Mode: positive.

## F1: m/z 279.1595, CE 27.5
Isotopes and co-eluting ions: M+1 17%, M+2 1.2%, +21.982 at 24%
- Strong: 57.071 [C4H9+], 80.949, 149.024 [C8H5O3+], 191.071 [C11H11O3+ loss of C5H12O], 209.081 [C11H13O4+ loss of C5H10]
- Weak: 87.045, 90.977, 97.008, 164.921, 167.034 [C8H7O4+], 190.051
Annotation: C16H23O4+; most likely C16H22O4 as [M+H]+. No structure assigned. Estimated probability 0.95. RT = 0.6 min.
Candidates for C16H22O4 [M+H]+, with the chance of each: 2-O-pentan-2-yl 1-O-propyl benzene-1,2-dicarboxylate, CCCOC(=O)c1ccccc1C(=O)OC(C)CCC (0.06); Dibutyl phthalate, CCCCOC(=O)c1ccccc1C(=O)OCCCC (0.04); Diisobutyl phthalate, CC(C)COC(=O)c1ccccc1C(=O)OCC(C)C (0.03); not listed (0.87)

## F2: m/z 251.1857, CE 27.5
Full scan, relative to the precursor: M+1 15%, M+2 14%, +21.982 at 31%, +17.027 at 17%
- Strong: 59.050 [C3H7O+], 65.992, 65.994, 98.985, 101.097 [C6H13O+], 117.091 [C6H13O2+], 159.042
- Weak: 57.034 [C3H5O+], 57.071 [C4H9+], 75.045 [C3H7O2+], 83.086 [C6H11+], 89.060 [C4H9O2+], 92.931, 95.050, 97.006, 99.081, 119.107 [C6H15O2+], 123.081, 133.086, 153.070, 174.992, 175.016, 177.128, 187.149, 195.115, 233.037, 233.190, 248.935
Annotation: C12H27O5+; most likely C12H26O5 as [M+H]+. No structure assigned. Estimated probability 0.96. RT = 0.6 min.
Candidates for C12H26O5 [M+H]+, with the chance of each: Tetrapropylene glycol, CC(O)COC(C)COC(C)COC(C)CO (0.31); 1-[2-[2-(2-hydroxypropoxy)propoxy]propoxy]propan-2-ol, CC(O)COCC(C)OCC(C)OCC(C)O (0.06); 3-[3-[3-(3-hydroxypropoxy)propoxy]propoxy]propan-1-ol, OCCCOCCCOCCCOCCCO (0.05); CC(O)COC(C)COCC(C)OCC(C)O (0.03); not listed (0.55)

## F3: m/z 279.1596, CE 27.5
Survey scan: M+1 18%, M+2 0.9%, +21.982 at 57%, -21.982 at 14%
- Strong: 57.071 [C4H9+], 149.024 [C8H5O3+], 191.071 [C11H11O3+ loss of C5H12O], 209.081 [C11H13O4+ loss of C5H10]
- Weak: 80.949, 82.946, 87.045, 97.006, 167.034 [C8H7O4+], 279.157 [precursor]
Annotation: C16H23O4+; most likely C16H22O4 as [M+H]+. No structure assigned. Class: Benzene and substituted derivatives. Estimated probability 0.95. RT = 0.7 min.
Candidates for C16H22O4 [M+H]+, with the chance of each: 2-O-pentan-2-yl 1-O-propyl benzene-1,2-dicarboxylate, CCCOC(=O)c1ccccc1C(=O)OC(C)CCC (0.06); Dibutyl phthalate, CCCCOC(=O)c1ccccc1C(=O)OCCCC (0.04); Diisobutyl phthalate, CC(C)COC(=O)c1ccccc1C(=O)OCC(C)C (0.03); not listed (0.87)

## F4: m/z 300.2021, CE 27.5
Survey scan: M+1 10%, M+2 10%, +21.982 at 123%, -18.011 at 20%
- Strong: 58.066, 89.060 [C4H9O2+], 133.086 [C6H13O3+], 149.118 [C7H17O3+], 164.921, 177.113, 218.139 [C10H20NO4+ loss of C2H10O3], 283.176 [C12H27O7+ loss of NH3]
- Weak: 69.071 [C5H9+], 87.045, 87.081 [C5H11O+], 97.006, 107.071 [C4H11O3+], 114.055, 115.056, 121.123, 140.144, 144.066, 151.097, 159.083, 195.123, 239.149 [C10H23O6+ loss of C2H7NO], 283.264
Annotation: Composition C12H30NO7+; not identified further. Estimated probability 1.00. RT = 0.9 min

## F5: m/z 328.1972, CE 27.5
- Strong: 73.029 [C3H5O2+], 87.045 [C4H7O2+], 89.024 [C3H5O3+], 89.060 [C4H9O2+], 98.985, 103.076 [C5H11O2+], 117.055 [C5H9O3+], 131.071 [C6H11O3+], 133.086 [C6H13O3+]
- Weak: 59.050 [C3H7O+], 73.066, 97.007, 103.039 [C4H7O3+], 149.118 [C7H17O3+], 159.066, 165.076, 184.206, 219.123 [C10H19O5+], 251.815, 274.270, 283.176 [C12H27O7+ loss of CH3NO]
Annotation: C13H30NO8+; most likely C13H26O8 as [M+NH4]+. No structure assigned. Estimated probability 0.95. RT = 1.0 min.
Candidates for C13H26O8 [M+NH4]+, with the chance of each: O=COCCOCCOCCOCCOCCOCCO (0.33); CCOC(=O)OCCOCCOCCOCCOCCO (in silico) (0.06); COC(=O)COCCOCCOCCOCCOCCO (0.04); not listed (0.57)

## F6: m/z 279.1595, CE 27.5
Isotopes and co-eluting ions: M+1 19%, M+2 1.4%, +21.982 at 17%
- Strong: 57.071 [C4H9+], 149.024 [C8H5O3+], 191.071 [C11H11O3+ loss of C5H12O], 209.081 [C11H13O4+ loss of C5H10]
- Weak: 80.949, 167.034 [C8H7O4+], 219.057, 279.158 [precursor]
Annotation: C16H23O4+; most likely C16H22O4 as [M+H]+. No structure assigned. Class: Benzene and substituted derivatives. Estimated probability 0.96. RT = 1.1 min.
Candidates for C16H22O4 [M+H]+, with the chance of each: 2-O-pentan-2-yl 1-O-propyl benzene-1,2-dicarboxylate, CCCOC(=O)c1ccccc1C(=O)OC(C)CCC (0.06); Dibutyl phthalate, CCCCOC(=O)c1ccccc1C(=O)OCCCC (0.04); Diisobutyl phthalate, CC(C)COC(=O)c1ccccc1C(=O)OCC(C)C (0.03); not listed (0.87)

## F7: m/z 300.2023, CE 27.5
- Strong: 57.071 [C4H9+], 58.066, 65.926, 65.928, 89.060 [C4H9O2+], 95.086 [C7H11+], 97.006, 107.071 [C4H11O3+], 133.086 [C6H13O3+], 140.144, 149.118 [C7H17O3+], 177.112, 283.176 [C12H27O7+ loss of NH3], 283.264
- Weak: 71.086 [C5H11+], 81.071 [C6H9+], 104.071, 109.102 [C8H13+], 123.117 [C9H15+], 135.117 [C10H15+], 149.096 [C10H13O+], 151.097 [C6H15O4+], 159.083, 173.165, 174.169, 195.123 [C8H19O5+], 239.149 [C10H23O6+ loss of C2H7NO], 265.216
Annotation: Composition C12H30NO7+; not identified further. Estimated probability 1.00. RT = 1.1 min

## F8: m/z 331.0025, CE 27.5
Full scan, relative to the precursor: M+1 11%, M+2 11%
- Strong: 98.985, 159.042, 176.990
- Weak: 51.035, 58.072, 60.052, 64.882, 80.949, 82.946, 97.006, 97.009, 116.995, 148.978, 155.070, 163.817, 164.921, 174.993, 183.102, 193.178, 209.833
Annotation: Unknown. RT = 1.2 min

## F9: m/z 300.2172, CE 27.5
- Strong: 57.071 [C4H9+], 58.066, 80.949, 89.060, 95.086 [C7H11+], 97.007, 107.071 [C4H11O3+], 109.102 [C8H13+], 133.086, 140.144, 149.096 [C10H13O+], 149.118 [C7H17O3+], 164.921, 177.112, 263.734, 282.279, 283.176, 283.190 [C16H27O4+ loss of NH3], 283.264
- Weak: 75.097, 86.916, 91.055 [C7H7+], 97.010, 174.169, 258.133, 265.216, 295.928
Annotation: Composition C16H30NO4+; not identified further. Estimated probability 0.96. RT = 1.2 min

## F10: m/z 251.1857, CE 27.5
- Strong: 59.050 [C3H7O+], 66.099, 80.949, 89.060 [C4H9O2+], 95.050 [C6H7O+], 98.985, 101.097 [C6H13O+], 117.092 [C6H13O2+], 153.070, 159.042
- Weak: 57.034 [C3H5O+], 81.071 [C6H9+], 82.074, 82.946, 83.086 [C6H11+], 85.065 [C5H9O+], 97.006, 99.081 [C6H11O+], 135.117 [C10H15+], 137.096 [C9H13O+], 177.128, 187.149, 191.144, 191.180, 215.180, 233.037, 233.154, 233.190
Annotation: C12H27O5+; most likely C12H26O5 as [M+H]+. No structure assigned. Estimated probability 0.94. RT = 1.2 min.
Candidates for C12H26O5 [M+H]+, with the chance of each: Tetrapropylene glycol, CC(O)COC(C)COC(C)COC(C)CO (0.31); 1-[2-[2-(2-hydroxypropoxy)propoxy]propoxy]propan-2-ol, CC(O)COCC(C)OCC(C)OCC(C)O (0.06); 3-[3-[3-(3-hydroxypropoxy)propoxy]propoxy]propan-1-ol, OCCCOCCCOCCCOCCCO (0.05); CC(O)COC(C)COCC(C)OCC(C)O (0.03); not listed (0.55)

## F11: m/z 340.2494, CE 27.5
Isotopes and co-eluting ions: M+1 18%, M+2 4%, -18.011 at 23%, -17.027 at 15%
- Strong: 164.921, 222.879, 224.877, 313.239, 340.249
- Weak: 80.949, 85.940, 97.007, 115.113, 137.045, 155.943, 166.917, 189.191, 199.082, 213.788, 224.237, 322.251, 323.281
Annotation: Not annotated. RT = 1.3 min

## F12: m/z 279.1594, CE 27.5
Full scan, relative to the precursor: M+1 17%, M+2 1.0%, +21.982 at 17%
- Strong: 57.071 [C4H9+], 149.024 [C8H5O3+], 191.071 [C11H11O3+ loss of C5H12O], 209.081 [C11H13O4+ loss of C5H10]
- Weak: 80.949, 97.008, 151.112, 167.034 [C8H7O4+], 219.057
Annotation: C16H23O4+; most likely C16H22O4 as [M+H]+. No structure assigned. Estimated probability 0.96. RT = 1.3 min.
Candidates for C16H22O4 [M+H]+, with the chance of each: 2-O-pentan-2-yl 1-O-propyl benzene-1,2-dicarboxylate, CCCOC(=O)c1ccccc1C(=O)OC(C)CCC (0.06); Dibutyl phthalate, CCCCOC(=O)c1ccccc1C(=O)OCCCC (0.04); Diisobutyl phthalate, CC(C)COC(=O)c1ccccc1C(=O)OCC(C)C (0.03); not listed (0.87)

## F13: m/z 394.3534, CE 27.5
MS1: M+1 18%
- Strong: 80.949, 82.946, 89.060, 97.007, 107.071 [C4H11O3+], 133.086, 195.123 [C8H19O5+], 314.320
- Weak: 77.964, 148.124, 166.046, 204.970, 297.136, 298.165
Annotation: C21H48NO5+; most likely C21H44O5 as [M+NH4]+. No structure assigned. Estimated probability 0.90. RT = 1.3 min.
Candidates for C21H44O5 [M+NH4]+, with the chance of each: 2-[2-[2-(2-tridecoxyethoxy)ethoxy]ethoxy]ethanol, CCCCCCCCCCCCCOCCOCCOCCOCCO (0.23); CCCCCCCCCCCC(C)OCCOCCOCCOCCO (in silico) (0.04); not listed (0.73)

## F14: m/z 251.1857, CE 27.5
- Strong: 59.050 [C3H7O+], 80.949, 98.985, 101.097 [C6H13O+], 117.091 [C6H13O2+], 149.024, 205.065
- Weak: 57.034 [C3H5O+], 57.071 [C4H9+], 75.045 [C3H7O2+], 83.086 [C6H11+], 85.065 [C5H9O+], 89.060 [C4H9O2+], 95.050 [C6H7O+], 97.008, 99.081 [C6H11O+], 119.107 [C6H15O2+], 121.102, 137.096 [C9H13O+], 153.070, 159.042, 177.128, 179.086, 191.144, 215.180, 233.036, 233.097, 233.154
Annotation: C12H27O5+; most likely C12H26O5 as [M+H]+. No structure assigned. Class: Organooxygen compounds. Estimated probability 0.96. RT = 1.4 min.
Candidates for C12H26O5 [M+H]+, with the chance of each: Tetrapropylene glycol, CC(O)COC(C)COC(C)COC(C)CO (0.31); 1-[2-[2-(2-hydroxypropoxy)propoxy]propoxy]propan-2-ol, CC(O)COCC(C)OCC(C)OCC(C)O (0.06); 3-[3-[3-(3-hydroxypropoxy)propoxy]propoxy]propan-1-ol, OCCCOCCCOCCCOCCCO (0.05); CC(O)COC(C)COCC(C)OCC(C)O (0.03); not listed (0.55)

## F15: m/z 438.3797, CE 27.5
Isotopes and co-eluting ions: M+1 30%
- Strong: 80.949, 89.060, 97.007, 107.071 [C4H11O3+], 133.086, 164.921, 167.108, 177.112, 239.149 [C10H23O6+], 241.790, 282.939, 322.827, 414.895
- Weak: 269.939
Annotation: C23H52NO6+; most likely C23H48O6 as [M+NH4]+. No structure assigned. Class: Organooxygen compounds. Estimated probability 0.91. RT = 1.4 min.
Candidates for C23H48O6 [M+NH4]+, with the chance of each: 2-[2-[2-[2-(2-tridecoxyethoxy)ethoxy]ethoxy]ethoxy]ethanol, CCCCCCCCCCCCCOCCOCCOCCOCCOCCO (0.31); CCCCCCCCCCCC(C)OCCOCCOCCOCCOCCO (in silico) (0.05); not listed (0.64)

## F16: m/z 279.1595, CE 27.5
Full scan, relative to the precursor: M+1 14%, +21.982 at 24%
- Strong: 57.071 [C4H9+], 80.949, 149.024 [C8H5O3+], 191.071 [C11H11O3+ loss of C5H12O], 209.081 [C11H13O4+ loss of C5H10]
- Weak: 97.008, 164.921, 167.034 [C8H7O4+], 179.086, 219.058
Annotation: C16H23O4+; most likely C16H22O4 as [M+H]+. No structure assigned. Estimated probability 0.94. RT = 1.4 min.
Candidates for C16H22O4 [M+H]+, with the chance of each: 2-O-pentan-2-yl 1-O-propyl benzene-1,2-dicarboxylate, CCCOC(=O)c1ccccc1C(=O)OC(C)CCC (0.05); Dibutyl phthalate, CCCCOC(=O)c1ccccc1C(=O)OCCCC (0.04); Diisobutyl phthalate, CC(C)COC(=O)c1ccccc1C(=O)OCC(C)C (0.03); not listed (0.88)

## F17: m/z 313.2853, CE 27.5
- Strong: 57.071 [C4H9+], 65.928, 91.055 [C7H7+], 149.024, 170.154 [C10H20NO+], 187.181 [C10H23N2O+]
- Weak: 59.050, 80.949, 97.008, 159.021, 169.170 [C10H21N2+], 191.071, 209.081, 215.084, 275.141, 313.285 [precursor]
Annotation: C18H37N2O2+; most likely C18H36N2O2 as [M+H]+. No structure assigned. Estimated probability 0.97. RT = 1.5 min

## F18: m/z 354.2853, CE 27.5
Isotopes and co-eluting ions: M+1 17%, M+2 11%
- Strong: 59.050 [C3H7O+], 103.076 [C5H11O2+]
- Weak: 57.071, 80.949, 82.946, 87.045 [C4H7O2+], 90.977, 97.007, 101.097, 119.071 [C5H11O3+], 163.133, 175.133
Annotation: C17H40NO6+; most likely C17H36O6 as [M+NH4]+. No structure assigned. Estimated probability 0.94. RT = 1.5 min.
Candidates for C17H36O6 [M+NH4]+, with the chance of each: CCCCOCCOCCOCOCCOCCOCCCC (0.32); not listed (0.68)

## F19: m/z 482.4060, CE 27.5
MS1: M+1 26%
- Strong: 80.949, 87.055, 89.060, 97.007, 133.086, 177.113, 239.132, 283.176 [C12H27O7+], 306.852, 307.739
- Weak: 55.009, 81.886, 187.959, 218.014, 289.895, 467.572
Annotation: C25H56NO7+; most likely C25H52O7 as [M+NH4]+. No structure assigned. Class: Organooxygen compounds. Estimated probability 0.95. RT = 1.5 min.
Candidates for C25H52O7 [M+NH4]+, with the chance of each: CCCCCCCCCCCCCOCCOCCOCCOCCOCCOCCO (0.29); CC(C)CCCCCCCCCCOCCOCCOCCOCCOCCOCCO (0.04); CCCCCCCCCCCC(C)OCCOCCOCCOCCOCCOCCO (in silico) (0.04); not listed (0.63)

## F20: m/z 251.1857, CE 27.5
- Strong: 59.050 [C3H7O+], 65.995, 89.060 [C4H9O2+], 97.007, 98.985, 101.097 [C6H13O+], 117.092 [C6H13O2+], 153.070, 159.042
- Weak: 57.034 [C3H5O+], 57.071 [C4H9+], 65.997, 75.045 [C3H7O2+], 80.948, 81.071, 83.086 [C6H11+], 95.050 [C6H7O+], 123.081 [C8H11O+], 133.086, 133.102, 137.096 [C9H13O+], 159.117, 177.127, 205.122, 215.180, 233.037, 233.154, 233.190
Annotation: C12H27O5+; most likely C12H26O5 as [M+H]+. No structure assigned. Estimated probability 0.96. RT = 1.6 min.
Candidates for C12H26O5 [M+H]+, with the chance of each: Tetrapropylene glycol, CC(O)COC(C)COC(C)COC(C)CO (0.31); 1-[2-[2-(2-hydroxypropoxy)propoxy]propoxy]propan-2-ol, CC(O)COCC(C)OCC(C)OCC(C)O (0.06); 3-[3-[3-(3-hydroxypropoxy)propoxy]propoxy]propan-1-ol, OCCCOCCCOCCCOCCCO (0.05); CC(O)COC(C)COCC(C)OCC(C)O (0.03); not listed (0.55)

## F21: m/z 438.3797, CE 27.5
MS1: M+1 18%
- Strong: 80.949, 89.060, 97.006, 97.009, 133.086, 164.921, 177.113, 180.895, 195.123 [C8H19O5+], 239.149 [C10H23O6+], 322.826
- Weak: 162.078, 174.912, 236.923, 368.304
Annotation: C23H52NO6+; most likely C23H48O6 as [M+NH4]+. No structure assigned. Class: Organooxygen compounds. Estimated probability 0.91. RT = 1.6 min.
Candidates for C23H48O6 [M+NH4]+, with the chance of each: 2-[2-[2-[2-(2-tridecoxyethoxy)ethoxy]ethoxy]ethoxy]ethanol, CCCCCCCCCCCCCOCCOCCOCCOCCOCCO (0.31); CCCCCCCCCCCC(C)OCCOCCOCCOCCOCCO (in silico) (0.05); not listed (0.64)

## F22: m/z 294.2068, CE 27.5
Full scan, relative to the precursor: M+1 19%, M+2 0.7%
- Strong: 57.071 [C4H9+], 161.096 [C11H13O+], 165.055 [C9H9O3+], 203.107, 221.118 [C13H17O3+ loss of C4H11N], 281.175
- Weak: 80.949, 90.977, 157.050, 164.921, 175.112 [C12H15O+], 179.107, 263.165
Annotation: Composition C17H28NO3+; not identified further. Estimated probability 1.00. RT = 1.6 min

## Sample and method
Mass spectrometer: Thermo Q Exactive Orbitrap
Study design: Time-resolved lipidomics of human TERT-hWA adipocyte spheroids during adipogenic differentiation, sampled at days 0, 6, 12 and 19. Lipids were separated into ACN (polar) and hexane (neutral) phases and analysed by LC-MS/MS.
Run type: blank
Method: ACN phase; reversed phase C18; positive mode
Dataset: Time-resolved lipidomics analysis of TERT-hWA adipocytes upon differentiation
